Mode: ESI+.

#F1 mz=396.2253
103.0565 = 73, 110.8407 = 101, 117.0612 = 71, 121.0653 = 944 C8H9O+, 122.0689 = 73, 130.0667 = 300 C9H8N+, 132.0810 = 999 C9H10N+, 133.0829 = 144, 136.8598 = 70, 165.0487 = 81, 210.1114 = 83 C11H16NO3+ loss of C12H14N2, 231.1458 = 76, 273.0412 = 86, 345.1891 = 81
Best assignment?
Likely formula C23H29N3O3 ([M+H]+, ion C23H30N3O3+). Observed at 235 s.
Chance of each structure for C23H29N3O3 [M+H]+: COc1ccc(CNC(=O)C(NC(=O)C2Cc3ccccc3CN2)C(C)C)cc1, p=37%; COc1ccccc1CNC(=O)C(NC(=O)C1Cc2ccccc2CN1)C(C)C, p=26%; COc1cccc(NC(=O)C(CC(C)C)NC(=O)C2Cc3ccccc3CN2)c1, p=3%; other, p=34%

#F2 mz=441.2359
128.1099 = 68, 153.0714 = 47, 220.9543 = 35, 227.1049 = 100, 255.1029 = 999 C16H15O3+ loss of C9H18N2O2, 256.1060 = 191, 269.1167 = 133, 270.1198 = 69, 296.1304 = 104 C18H18NO3+ loss of C7H15NO2, 297.1123 = 210 C18H17O4+ loss of C7H16N2O, 298.1144 = 51, 354.1692 = 399 C21H24NO4+ loss of C4H9NO, 355.1733 = 123, 441.2344 = 91 precursor
Identity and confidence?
Level 3: C25H32N2O5 | [M+H]+ | Cc1oc2c(C)c3oc(=O)c(CCC(=O)NCCCN4CCOCC4)c(C)c3cc2c1C or isomer. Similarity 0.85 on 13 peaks. Observed at 261 s.

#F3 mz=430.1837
98.0604 = 157 C5H8NO+, 100.0769 = 100 C5H10NO+, 128.0711 = 489 C6H10NO2+, 149.0578 = 89, 156.0656 = 643 C7H10NO3+ from *CC(=O)N1CCCC1C(=O)O, 157.0701 = 76, 163.0754 = 62 C10H11O2+, 173.0604 = 75 C11H9O2+, 191.0713 = 151 C11H11O3+, 219.0660 = 999 C12H11O4+, 220.0692 = 161, 231.0662 = 186 C13H11O4+ loss of C10H17NO3, 259.0634 = 211 C14H11O5+ loss of C9H17NO2, 374.1229 = 191 C19H20NO7+ loss of C4H8
Which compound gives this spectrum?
[M+H]+ of C23H27NO7; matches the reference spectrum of Cc1c(C)c2c(OCC(=O)N3CCCC3C(=O)O)cc3c(c2oc1=O)CCC(C)(C)O3. Observed at 292 s.

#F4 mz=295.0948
103.0548 = 32, 115.0562 = 74 C9H7+ loss of C9H8O4, 119.0498 = 68 C8H7O+ loss of C10H8O3, 121.0642 = 46 C8H9O+ loss of C10H6O3, 137.0251 = 106 C7H5O3+ loss of C11H10O, 154.0810 = 32, 165.0692 = 33, 178.0799 = 34, 182.0739 = 73, 197.0969 = 61 C14H13O+ loss of C4H2O3, 210.0725 = 40, 253.0868 = 999 C16H13O3+ loss of C2H2O, 254.0913 = 137, 255.0956 = 89
Identity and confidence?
Likely formula C18H14O4 ([M+H]+, ion C18H15O4+). Observed at 313 s.
Chance of each structure for C18H14O4 [M+H]+: 7-Acetoxy-2-methylisoflavone, CC(=O)Oc1ccc2c(=O)c(-c3ccccc3)c(C)oc2c1, p=29%; other, p=71%

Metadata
Mass spectrometer: maXis
Run details: method: Bruker maXis qTOF, positive ESI, C18 reversed phase LC-MS/MS; run type: standard; material: natural product library compound MLS001157935
Dataset: NIH Natural Products Library
Repository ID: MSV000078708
